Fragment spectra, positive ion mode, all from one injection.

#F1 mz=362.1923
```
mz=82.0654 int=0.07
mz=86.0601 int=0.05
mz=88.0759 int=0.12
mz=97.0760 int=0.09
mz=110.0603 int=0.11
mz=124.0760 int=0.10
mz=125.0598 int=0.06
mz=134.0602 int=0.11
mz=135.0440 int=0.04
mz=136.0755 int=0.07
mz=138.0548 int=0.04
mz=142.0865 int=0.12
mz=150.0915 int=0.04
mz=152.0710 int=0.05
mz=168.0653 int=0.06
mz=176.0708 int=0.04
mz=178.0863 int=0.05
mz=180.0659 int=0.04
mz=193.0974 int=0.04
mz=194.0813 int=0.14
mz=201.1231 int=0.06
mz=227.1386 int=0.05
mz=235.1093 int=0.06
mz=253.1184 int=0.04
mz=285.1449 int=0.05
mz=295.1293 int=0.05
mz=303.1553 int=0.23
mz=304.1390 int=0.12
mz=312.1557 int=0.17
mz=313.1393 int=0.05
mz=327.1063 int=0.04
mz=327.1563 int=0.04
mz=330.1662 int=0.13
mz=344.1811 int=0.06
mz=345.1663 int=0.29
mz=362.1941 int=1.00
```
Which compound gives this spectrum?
C15H28N3O7+; most likely C15H27N3O7 as [M+H]+. No structure assigned. tR 56 s.
Peak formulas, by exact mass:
  82.0654: C5H8N+
  86.0601: C4H8NO+
  88.0759: C4H10NO+
  97.0760: C5H9N2+
  110.0603: C6H8NO+
  124.0760: C7H10NO+
  125.0598: C7H9O2+
  134.0602: C8H8NO+
  135.0440: C8H7O2+
  136.0755: C8H10NO+
  138.0548: C7H8NO2+
  142.0865: C7H12NO2+
  150.0915: C9H12NO+
  152.0710: C8H10NO2+
  168.0653: C8H10NO3+
  176.0708: C10H10NO2+
  178.0863: C10H12NO2+
  180.0659: C9H10NO3+
  193.0974: C10H13N2O2+
  194.0813: C10H12NO3+
  201.1231: C9H17N2O3+
  227.1386: C11H19N2O3+
  253.1184: C12H17N2O4+
  285.1449: C13H21N2O5+ loss of C2H7NO2
  295.1293: C14H19N2O5+ loss of CH9NO2
  303.1553: C13H23N2O6+ loss of C2H5NO
  304.1390: C13H22NO7+ loss of C2H6N2
  312.1557: C14H22N3O5+ loss of CH6O2
  313.1393: C14H21N2O6+ loss of CH7NO
  327.1563: C15H23N2O6+ loss of H2O + NH3
  330.1662: C14H24N3O6+ loss of CH4O
  344.1811: C15H26N3O6+ loss of H2O
  345.1663: C15H25N2O7+ loss of NH3
  362.1941: C15H28N3O7+ precursor

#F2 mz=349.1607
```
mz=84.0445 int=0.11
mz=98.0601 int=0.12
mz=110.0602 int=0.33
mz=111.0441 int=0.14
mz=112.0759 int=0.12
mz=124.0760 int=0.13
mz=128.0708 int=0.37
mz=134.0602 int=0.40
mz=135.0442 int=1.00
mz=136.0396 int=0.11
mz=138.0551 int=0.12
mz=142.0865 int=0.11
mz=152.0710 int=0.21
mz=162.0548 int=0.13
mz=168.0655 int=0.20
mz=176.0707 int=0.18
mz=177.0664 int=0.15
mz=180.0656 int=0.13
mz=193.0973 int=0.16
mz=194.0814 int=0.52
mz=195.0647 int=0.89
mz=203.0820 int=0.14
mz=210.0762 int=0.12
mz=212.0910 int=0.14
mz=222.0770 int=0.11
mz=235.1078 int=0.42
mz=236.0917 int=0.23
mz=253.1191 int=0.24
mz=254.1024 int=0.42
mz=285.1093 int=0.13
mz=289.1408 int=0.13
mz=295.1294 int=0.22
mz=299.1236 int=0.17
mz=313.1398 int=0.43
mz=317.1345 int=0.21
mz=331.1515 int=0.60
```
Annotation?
C14H25N2O8+; most likely C14H24N2O8 as [M+H]+. No structure assigned. tR 57 s.
Peak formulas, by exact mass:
  84.0445: C4H6NO+
  98.0601: C5H8NO+
  110.0602: C6H8NO+
  111.0441: C6H7O2+
  112.0759: C6H10NO+
  124.0760: C7H10NO+
  128.0708: C6H10NO2+
  134.0602: C8H8NO+
  135.0442: C8H7O2+
  136.0396: C7H6NO2+
  138.0551: C7H8NO2+
  142.0865: C7H12NO2+
  152.0710: C8H10NO2+
  162.0548: C9H8NO2+
  168.0655: C8H10NO3+
  176.0707: C10H10NO2+
  177.0664: C9H9N2O2+
  180.0656: C9H10NO3+
  203.0820: C11H11N2O2+
  212.0910: C10H14NO4+
  222.0770: C11H12NO4+
  235.1078: C12H15N2O3+
  236.0917: C12H14NO4+
  253.1191: C12H17N2O4+ loss of C2H8O4
  254.1024: C12H16NO5+ loss of C2H9NO3
  285.1093: C12H17N2O6+ loss of C2H8O2
  295.1294: C14H19N2O5+ loss of 3 H2O
  299.1236: C13H19N2O6+ loss of CH6O2
  313.1398: C14H21N2O6+ loss of 2 H2O
  317.1345: C13H21N2O7+ loss of CH4O

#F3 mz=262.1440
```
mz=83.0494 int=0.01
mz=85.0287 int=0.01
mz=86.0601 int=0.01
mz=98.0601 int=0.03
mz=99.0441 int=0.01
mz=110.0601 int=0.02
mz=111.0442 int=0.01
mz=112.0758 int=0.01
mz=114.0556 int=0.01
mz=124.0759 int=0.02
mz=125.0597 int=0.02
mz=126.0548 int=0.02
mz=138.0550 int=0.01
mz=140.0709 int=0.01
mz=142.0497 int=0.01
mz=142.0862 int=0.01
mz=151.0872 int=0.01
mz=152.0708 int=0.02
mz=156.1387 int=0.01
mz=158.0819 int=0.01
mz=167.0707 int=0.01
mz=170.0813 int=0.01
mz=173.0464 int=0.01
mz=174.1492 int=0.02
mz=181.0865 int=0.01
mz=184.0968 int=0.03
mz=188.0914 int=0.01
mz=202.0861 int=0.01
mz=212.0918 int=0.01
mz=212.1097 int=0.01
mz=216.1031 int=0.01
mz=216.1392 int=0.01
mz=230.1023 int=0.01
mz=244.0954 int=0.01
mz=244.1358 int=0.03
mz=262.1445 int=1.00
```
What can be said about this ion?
The ion is C15H20NO3+. tR 85 s.
Peak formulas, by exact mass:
  83.0494: C5H7O+
  85.0287: C4H5O2+
  86.0601: C4H8NO+
  98.0601: C5H8NO+
  99.0441: C5H7O2+
  110.0601: C6H8NO+
  111.0442: C6H7O2+
  112.0758: C6H10NO+
  114.0556: C5H8NO2+
  124.0759: C7H10NO+
  125.0597: C7H9O2+
  126.0548: C6H8NO2+
  138.0550: C7H8NO2+
  140.0709: C7H10NO2+
  142.0497: C6H8NO3+
  142.0862: C7H12NO2+
  152.0708: C8H10NO2+
  158.0819: C7H12NO3+
  167.0707: C9H11O3+ loss of C6H9N
  170.0813: C8H12NO3+ loss of C7H8
  173.0464: C10H7NO2+•
  181.0865: C10H13O3+ loss of C5H7N
  184.0968: C9H14NO3+ loss of C6H6
  202.0861: C12H12NO2+ loss of C3H8O
  216.1031: C13H14NO2+ loss of C2H6O
  216.1392: C14H18NO+ loss of CH2O2
  262.1445: C15H20NO3+ precursor

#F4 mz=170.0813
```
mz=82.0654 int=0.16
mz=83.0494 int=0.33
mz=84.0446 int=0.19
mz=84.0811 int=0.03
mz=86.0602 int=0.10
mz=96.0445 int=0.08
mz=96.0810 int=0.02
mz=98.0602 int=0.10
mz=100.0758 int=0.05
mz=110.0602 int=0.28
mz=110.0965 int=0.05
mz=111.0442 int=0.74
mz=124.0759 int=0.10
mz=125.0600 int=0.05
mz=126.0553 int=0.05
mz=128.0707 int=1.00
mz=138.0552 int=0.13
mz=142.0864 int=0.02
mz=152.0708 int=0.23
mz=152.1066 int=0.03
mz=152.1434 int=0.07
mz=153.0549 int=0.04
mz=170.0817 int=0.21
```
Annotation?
Level 3: related to the [M+H]+ ion of 2-Acetamidophenol, CC(=O)Nc1ccccc1O, with +H2O (+18.0106 Da). Ion formula C8H12NO3+. Treat the relationship as a lead only. tR 89 s.
Peak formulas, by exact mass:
  82.0654: C5H8N+ loss of C3H4O3
  83.0494: C5H7O+ loss of C3H5NO2
  98.0602: C5H8NO+ loss of C3H4O2
  100.0758: C5H10NO+ loss of C3H2O2
  110.0602: C6H8NO+ loss of C2H4O2
  111.0442: C6H7O2+ loss of C2H5NO
  128.0707: C6H10NO2+ loss of C2H2O
  152.0708: C8H10NO2+ loss of H2O
  170.0817: C8H12NO3+ precursor

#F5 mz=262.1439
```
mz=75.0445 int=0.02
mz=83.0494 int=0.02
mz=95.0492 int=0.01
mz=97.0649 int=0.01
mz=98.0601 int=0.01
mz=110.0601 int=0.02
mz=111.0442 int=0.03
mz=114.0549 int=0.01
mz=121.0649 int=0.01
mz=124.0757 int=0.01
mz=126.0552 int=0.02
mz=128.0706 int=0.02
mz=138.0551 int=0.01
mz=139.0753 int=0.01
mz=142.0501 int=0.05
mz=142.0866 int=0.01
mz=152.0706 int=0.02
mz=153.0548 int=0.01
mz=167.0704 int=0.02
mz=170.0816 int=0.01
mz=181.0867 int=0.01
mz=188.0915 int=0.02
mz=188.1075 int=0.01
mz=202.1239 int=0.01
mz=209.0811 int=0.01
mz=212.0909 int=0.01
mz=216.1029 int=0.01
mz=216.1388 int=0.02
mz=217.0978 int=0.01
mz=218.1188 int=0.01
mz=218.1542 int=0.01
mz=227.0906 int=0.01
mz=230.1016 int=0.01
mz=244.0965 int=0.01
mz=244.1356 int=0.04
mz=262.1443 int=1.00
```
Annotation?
The ion is C15H20NO3+. tR 125 s.
Peak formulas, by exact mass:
  75.0445: C3H7O2+
  83.0494: C5H7O+
  95.0492: C6H7O+
  97.0649: C6H9O+
  98.0601: C5H8NO+
  110.0601: C6H8NO+
  111.0442: C6H7O2+
  114.0549: C5H8NO2+
  121.0649: C8H9O+
  124.0757: C7H10NO+
  126.0552: C6H8NO2+
  128.0706: C6H10NO2+
  138.0551: C7H8NO2+
  139.0753: C8H11O2+
  142.0501: C6H8NO3+
  142.0866: C7H12NO2+
  152.0706: C8H10NO2+
  153.0548: C8H9O3+
  167.0704: C9H11O3+ loss of C6H9N
  170.0816: C8H12NO3+ loss of C7H8
  181.0867: C10H13O3+ loss of C5H7N
  188.1075: C12H14NO+ loss of C3H6O2
  202.1239: C13H16NO+ loss of C2H4O2
  216.1029: C13H14NO2+ loss of C2H6O
  216.1388: C14H18NO+ loss of CH2O2
  218.1542: C14H20NO+ loss of CO2
  262.1443: C15H20NO3+ precursor

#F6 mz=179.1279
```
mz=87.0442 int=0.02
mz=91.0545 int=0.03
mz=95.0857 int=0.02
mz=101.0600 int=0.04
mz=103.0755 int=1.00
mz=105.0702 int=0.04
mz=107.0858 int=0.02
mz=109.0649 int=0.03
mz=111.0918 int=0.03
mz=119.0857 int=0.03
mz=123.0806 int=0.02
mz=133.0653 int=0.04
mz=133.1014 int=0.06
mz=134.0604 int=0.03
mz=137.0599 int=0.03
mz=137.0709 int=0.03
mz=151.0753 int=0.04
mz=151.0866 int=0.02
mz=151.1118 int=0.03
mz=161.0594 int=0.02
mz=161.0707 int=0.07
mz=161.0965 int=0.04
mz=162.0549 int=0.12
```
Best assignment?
C8H19O4+; most likely C8H18O4 as [M+H]+. No structure assigned. tR 155 s.
Peak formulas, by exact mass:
  101.0600: C5H9O2+ loss of C3H10O2
  103.0755: C5H11O2+ loss of C3H8O2
Ranked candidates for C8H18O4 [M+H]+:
  2-(2-(2-ethoxyethoxy)ethoxy)ethanol, COCCOCCOCCOC: 13%
  3-[3-(2-hydroxyethoxy)propoxy]propan-1-ol, OCCCOCCCOCCO: 4%
  something else: 83%

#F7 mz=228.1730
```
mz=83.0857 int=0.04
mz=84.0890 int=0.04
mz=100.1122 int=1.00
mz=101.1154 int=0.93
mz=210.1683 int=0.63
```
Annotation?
No confident match or formula. tR 166 s.

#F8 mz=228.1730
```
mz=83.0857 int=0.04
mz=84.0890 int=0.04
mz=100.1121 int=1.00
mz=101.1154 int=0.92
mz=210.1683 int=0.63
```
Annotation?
Not annotated. tR 173 s.

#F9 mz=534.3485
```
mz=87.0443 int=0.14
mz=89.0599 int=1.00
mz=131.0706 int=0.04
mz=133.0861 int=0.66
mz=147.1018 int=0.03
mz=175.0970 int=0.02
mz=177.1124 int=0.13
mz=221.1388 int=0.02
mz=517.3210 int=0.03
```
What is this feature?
C23H52NO12+; most likely C23H48O12 as [M+NH4]+. No structure assigned. Likely class: Organooxygen compounds. tR 268 s.
Peak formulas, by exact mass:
  87.0443: C4H7O2+
  89.0599: C4H9O2+
  131.0706: C6H11O3+
  133.0861: C6H13O3+
  177.1124: C8H17O4+
Ranked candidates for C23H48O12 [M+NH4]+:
  CC(O)COCCOCCOCCOCCOCCOCCOCCOCCOCCOCCO: 30%
  COCCOCCOCCOCCOCCOCCOCCOCCOCCOCCOCCO: 28%
  OCCCOCCOCCOCCOCCOCCOCCOCCOCCOCCOCCO: 12%
  CC(CO)OCCOCCOCCOCCOCCOCCOCCOCCOCCOCCO (in silico): 3%
  something else: 27%

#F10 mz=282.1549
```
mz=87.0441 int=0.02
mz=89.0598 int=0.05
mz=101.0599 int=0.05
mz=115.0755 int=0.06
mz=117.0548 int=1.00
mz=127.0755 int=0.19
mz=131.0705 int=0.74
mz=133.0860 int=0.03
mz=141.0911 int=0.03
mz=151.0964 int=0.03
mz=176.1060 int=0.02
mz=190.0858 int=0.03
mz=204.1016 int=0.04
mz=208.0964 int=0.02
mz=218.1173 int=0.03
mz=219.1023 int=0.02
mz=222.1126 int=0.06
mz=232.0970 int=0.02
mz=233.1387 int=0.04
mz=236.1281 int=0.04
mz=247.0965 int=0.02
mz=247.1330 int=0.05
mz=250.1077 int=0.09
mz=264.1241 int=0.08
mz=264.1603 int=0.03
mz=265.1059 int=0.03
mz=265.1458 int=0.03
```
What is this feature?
C11H24NO7+; most likely C11H20O7 as [M+NH4]+. No structure assigned. tR 291 s.
Peak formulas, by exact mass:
  89.0598: C4H9O2+
  101.0599: C5H9O2+
  115.0755: C6H11O2+
  117.0548: C5H9O3+
  127.0755: C7H11O2+
  131.0705: C6H11O3+

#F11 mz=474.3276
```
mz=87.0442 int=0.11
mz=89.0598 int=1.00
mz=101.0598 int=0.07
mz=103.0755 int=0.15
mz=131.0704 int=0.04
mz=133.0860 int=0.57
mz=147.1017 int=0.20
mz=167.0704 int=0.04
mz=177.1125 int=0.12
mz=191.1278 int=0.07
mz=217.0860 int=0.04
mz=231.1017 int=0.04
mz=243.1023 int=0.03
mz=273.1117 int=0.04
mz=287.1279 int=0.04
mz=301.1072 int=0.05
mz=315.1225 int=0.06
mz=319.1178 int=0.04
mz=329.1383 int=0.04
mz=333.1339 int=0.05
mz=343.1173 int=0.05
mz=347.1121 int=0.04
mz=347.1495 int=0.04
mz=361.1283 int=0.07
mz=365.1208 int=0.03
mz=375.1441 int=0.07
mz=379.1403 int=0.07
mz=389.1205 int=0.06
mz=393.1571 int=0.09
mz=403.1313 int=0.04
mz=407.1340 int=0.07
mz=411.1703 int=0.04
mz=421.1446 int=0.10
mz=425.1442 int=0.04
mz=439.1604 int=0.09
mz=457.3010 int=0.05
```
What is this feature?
C21H48NO10+; most likely C21H44O10 as [M+NH4]+. No structure assigned. Likely class: Organooxygen compounds. tR 297 s.
Peak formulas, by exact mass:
  87.0442: C4H7O2+
  89.0598: C4H9O2+
  101.0598: C5H9O2+
  103.0755: C5H11O2+
  133.0860: C6H13O3+
  147.1017: C7H15O3+
  177.1125: C8H17O4+
  191.1278: C9H19O4+
  217.0860: C13H13O3+
  457.3010: C21H45O10+ loss of NH3

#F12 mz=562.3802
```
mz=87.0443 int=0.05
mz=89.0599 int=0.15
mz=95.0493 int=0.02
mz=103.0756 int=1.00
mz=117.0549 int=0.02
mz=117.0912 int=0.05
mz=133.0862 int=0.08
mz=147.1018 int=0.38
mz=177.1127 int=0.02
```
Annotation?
C25H56NO12+; most likely C25H52O12 as [M+NH4]+. No structure assigned. Likely class: Organooxygen compounds. tR 329 s.
Peak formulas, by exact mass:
  87.0443: C4H7O2+
  89.0599: C4H9O2+
  103.0756: C5H11O2+
  117.0912: C6H13O2+
  133.0862: C6H13O3+
  147.1018: C7H15O3+
Ranked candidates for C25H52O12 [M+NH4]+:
  COCCOCCOCCOCCCOCCOCCOCCOCCOCCOCCOCCOC (in silico): 7%
  CCOCCOCCOCCOCCOCCOCCOCCOCCOCCOCCOCCOC: 6%
  something else: 87%

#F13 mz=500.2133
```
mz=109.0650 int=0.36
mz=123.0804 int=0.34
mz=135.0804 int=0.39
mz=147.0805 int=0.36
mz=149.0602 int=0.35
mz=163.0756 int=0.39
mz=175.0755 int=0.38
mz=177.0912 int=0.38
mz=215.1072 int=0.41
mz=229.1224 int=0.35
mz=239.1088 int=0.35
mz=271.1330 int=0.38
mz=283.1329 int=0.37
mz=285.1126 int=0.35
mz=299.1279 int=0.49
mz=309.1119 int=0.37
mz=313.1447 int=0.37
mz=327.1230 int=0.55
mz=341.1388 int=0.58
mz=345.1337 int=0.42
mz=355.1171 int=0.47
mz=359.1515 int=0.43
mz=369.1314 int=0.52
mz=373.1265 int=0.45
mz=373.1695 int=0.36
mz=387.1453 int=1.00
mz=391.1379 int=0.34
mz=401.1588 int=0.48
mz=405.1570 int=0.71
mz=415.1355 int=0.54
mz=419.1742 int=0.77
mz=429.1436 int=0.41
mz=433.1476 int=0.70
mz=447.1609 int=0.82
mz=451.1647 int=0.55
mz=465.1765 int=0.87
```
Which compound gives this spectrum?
The ion is C23H34NO11+. tR 330 s.
Peak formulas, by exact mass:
  109.0650: C7H9O+
  123.0804: C8H11O+
  135.0804: C9H11O+
  147.0805: C10H11O+
  149.0602: C9H9O2+
  163.0756: C10H11O2+
  175.0755: C11H11O2+
  177.0912: C11H13O2+
  215.1072: C14H15O2+
  229.1224: C15H17O2+
  271.1330: C17H19O3+
  341.1388: C20H21O5+
  355.1171: C20H19O6+
  387.1453: C21H23O7+
  401.1588: C22H25O7+ loss of CH9NO4
  465.1765: C23H29O10+ loss of H2O + NH3

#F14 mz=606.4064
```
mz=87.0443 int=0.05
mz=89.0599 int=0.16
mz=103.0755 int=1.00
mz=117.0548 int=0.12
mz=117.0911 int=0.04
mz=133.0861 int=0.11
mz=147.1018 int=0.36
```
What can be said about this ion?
C27H60NO13+; most likely C27H56O13 as [M+NH4]+. No structure assigned. Likely class: Organooxygen compounds. tR 335 s.
Peak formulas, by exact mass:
  87.0443: C4H7O2+
  89.0599: C4H9O2+
  103.0755: C5H11O2+
  117.0548: C5H9O3+
  133.0861: C6H13O3+
  147.1018: C7H15O3+
Ranked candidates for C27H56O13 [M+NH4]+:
  CCOCCOCCOCCOCCOCCOCCOCCOCCOCCOCCOCCOCCOC: 30%
  something else: 70%

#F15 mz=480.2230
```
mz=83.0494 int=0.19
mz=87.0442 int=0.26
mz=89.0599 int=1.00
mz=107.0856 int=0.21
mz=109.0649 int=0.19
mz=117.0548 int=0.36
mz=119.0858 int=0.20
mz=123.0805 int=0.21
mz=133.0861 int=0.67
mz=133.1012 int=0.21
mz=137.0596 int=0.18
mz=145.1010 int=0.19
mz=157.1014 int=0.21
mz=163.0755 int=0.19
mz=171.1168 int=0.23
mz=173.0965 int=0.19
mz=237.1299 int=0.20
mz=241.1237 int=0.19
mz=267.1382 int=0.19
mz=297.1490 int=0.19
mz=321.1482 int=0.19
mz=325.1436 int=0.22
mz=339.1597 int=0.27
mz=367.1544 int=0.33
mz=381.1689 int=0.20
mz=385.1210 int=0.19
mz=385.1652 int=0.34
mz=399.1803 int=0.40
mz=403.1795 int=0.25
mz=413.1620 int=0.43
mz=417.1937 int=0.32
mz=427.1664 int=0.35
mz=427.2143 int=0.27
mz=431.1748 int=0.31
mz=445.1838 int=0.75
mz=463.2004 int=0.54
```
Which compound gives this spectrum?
The ion is C24H34NO9+. tR 398 s.
Peak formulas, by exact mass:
  83.0494: C5H7O+
  87.0442: C4H7O2+
  89.0599: C4H9O2+
  107.0856: C8H11+
  109.0649: C7H9O+
  117.0548: C5H9O3+
  119.0858: C9H11+
  123.0805: C8H11O+
  133.0861: C6H13O3+
  133.1012: C10H13+
  137.0596: C8H9O2+
  145.1010: C11H13+
  157.1014: C12H13+
  163.0755: C10H11O2+
  171.1168: C13H15+
  173.0965: C12H13O+
  267.1382: C18H19O2+
  297.1490: C19H21O3+
  321.1482: C21H21O3+
  339.1597: C21H23O4+
  367.1544: C22H23O5+
  385.1652: C22H25O6+ loss of C2H9NO3
  399.1803: C23H27O6+ loss of CH7NO3
Ranked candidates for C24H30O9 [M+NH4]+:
  COC(=O)C1CC(OC(C)=O)C(=O)C2C1(C)CCC1C(=O)OC(C(O)c3ccco3)CC12C: 15%
  Retrocalamin, COC(=O)CC(O)C1(C)CC(=O)C(O)C2(C)C1CCC1(C)C(c3ccoc3)OC(=O)C3OC312: 8%
  something else: 77%

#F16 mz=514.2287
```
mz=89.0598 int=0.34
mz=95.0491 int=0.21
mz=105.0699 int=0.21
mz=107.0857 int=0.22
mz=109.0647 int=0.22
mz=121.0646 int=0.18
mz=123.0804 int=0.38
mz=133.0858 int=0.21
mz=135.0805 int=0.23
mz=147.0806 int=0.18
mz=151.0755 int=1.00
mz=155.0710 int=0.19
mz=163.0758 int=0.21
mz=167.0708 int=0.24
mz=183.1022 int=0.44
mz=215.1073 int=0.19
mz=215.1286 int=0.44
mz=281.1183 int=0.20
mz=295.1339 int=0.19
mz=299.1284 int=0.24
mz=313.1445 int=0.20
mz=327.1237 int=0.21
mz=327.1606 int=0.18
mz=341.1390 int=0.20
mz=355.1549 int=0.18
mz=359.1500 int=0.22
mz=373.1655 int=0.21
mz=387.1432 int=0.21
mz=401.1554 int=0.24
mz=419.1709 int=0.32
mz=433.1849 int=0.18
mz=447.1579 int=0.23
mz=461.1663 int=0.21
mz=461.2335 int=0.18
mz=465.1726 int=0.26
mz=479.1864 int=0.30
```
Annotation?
C24H36NO11+; most likely C24H32O11 as [M+NH4]+. No structure assigned. tR 401 s.
Peak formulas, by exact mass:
  89.0598: C4H9O2+
  95.0491: C6H7O+
  105.0699: C8H9+
  107.0857: C8H11+
  109.0647: C7H9O+
  121.0646: C8H9O+
  123.0804: C8H11O+
  133.0858: C6H13O3+
  135.0805: C9H11O+
  147.0806: C10H11O+
  151.0755: C9H11O2+
  155.0710: C8H11O3+
  163.0758: C10H11O2+
  167.0708: C9H11O3+
  183.1022: C10H15O3+
  215.1073: C14H15O2+
  215.1286: C11H19O4+
  281.1183: C18H17O3+
  355.1549: C21H23O5+
  373.1655: C21H25O6+
  387.1432: C21H23O7+
  419.1709: C22H27O8+ loss of C2H9NO3

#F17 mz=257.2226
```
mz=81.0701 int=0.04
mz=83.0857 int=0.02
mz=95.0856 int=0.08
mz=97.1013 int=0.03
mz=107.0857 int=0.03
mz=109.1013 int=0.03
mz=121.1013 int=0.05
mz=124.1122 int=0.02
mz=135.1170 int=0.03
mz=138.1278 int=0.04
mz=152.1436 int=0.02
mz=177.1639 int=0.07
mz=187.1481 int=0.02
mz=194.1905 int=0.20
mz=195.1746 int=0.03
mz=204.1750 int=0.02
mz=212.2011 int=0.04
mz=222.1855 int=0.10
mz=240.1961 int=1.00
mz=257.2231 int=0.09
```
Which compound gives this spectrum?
C14H29N2O2+; most likely C14H28N2O2 as [M+H]+. No structure assigned. Likely class: Fatty Acyls. tR 406 s.
Peak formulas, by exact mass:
  95.0856: C7H11+
  121.1013: C9H13+
  177.1639: C13H21+ loss of CH8N2O2
  194.1905: C13H24N+ loss of CH5NO2
  222.1855: C14H24NO+ loss of H2O + NH3
  240.1961: C14H26NO2+ loss of NH3
  257.2231: C14H29N2O2+ precursor
Ranked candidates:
  tetradecanediamide, NC(=O)CCCCCCCCCCCCC(N)=O as [M+H]+: 44%
  13-cyanotridecanoic acid, N#CCCCCCCCCCCCCC(=O)O as [M+NH4]+: 7%
  something else: 49%

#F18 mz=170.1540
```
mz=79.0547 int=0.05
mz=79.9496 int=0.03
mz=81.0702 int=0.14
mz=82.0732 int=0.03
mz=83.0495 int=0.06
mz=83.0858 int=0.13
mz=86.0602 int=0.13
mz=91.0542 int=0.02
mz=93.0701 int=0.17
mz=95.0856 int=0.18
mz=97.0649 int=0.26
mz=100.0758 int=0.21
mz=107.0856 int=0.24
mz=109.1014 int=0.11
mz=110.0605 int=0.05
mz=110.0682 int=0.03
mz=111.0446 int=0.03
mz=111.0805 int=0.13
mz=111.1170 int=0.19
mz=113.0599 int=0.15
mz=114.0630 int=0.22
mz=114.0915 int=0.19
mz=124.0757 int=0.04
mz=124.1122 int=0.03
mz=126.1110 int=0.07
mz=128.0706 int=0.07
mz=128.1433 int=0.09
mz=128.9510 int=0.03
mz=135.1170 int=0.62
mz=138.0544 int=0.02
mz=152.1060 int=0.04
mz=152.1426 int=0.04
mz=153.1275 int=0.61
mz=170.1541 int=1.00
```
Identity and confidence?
The ion is C10H20NO+. tR 439 s.
Peak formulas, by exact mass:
  79.0547: C6H7+ loss of C4H13NO
  81.0702: C6H9+ loss of C4H11NO
  83.0495: C5H7O+ loss of C5H13N
  83.0858: C6H11+ loss of C4H9NO
  86.0602: C4H8NO+ loss of C6H12
  93.0701: C7H9+ loss of C3H11NO
  95.0856: C7H11+ loss of C3H9NO
  97.0649: C6H9O+ loss of C4H11N
  100.0758: C5H10NO+ loss of C5H10
  107.0856: C8H11+ loss of C2H9NO
  109.1014: C8H13+ loss of C2H7NO
  111.0805: C7H11O+ loss of C3H9N
  111.1170: C8H15+ loss of C2H5NO
  114.0915: C6H12NO+ loss of C4H8
  124.1122: C8H14N+ loss of C2H6O
  128.1433: C8H18N+ loss of C2H2O
  135.1170: C10H15+ loss of H2O + NH3
  152.1426: C10H18N+ loss of H2O
  153.1275: C10H17O+ loss of NH3
  170.1541: C10H20NO+ precursor

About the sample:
Source given for the study: Ocean Environmental Samples
Mass spectrometer: Q Exactive
Sample metadata: method: Q Exactive
Project: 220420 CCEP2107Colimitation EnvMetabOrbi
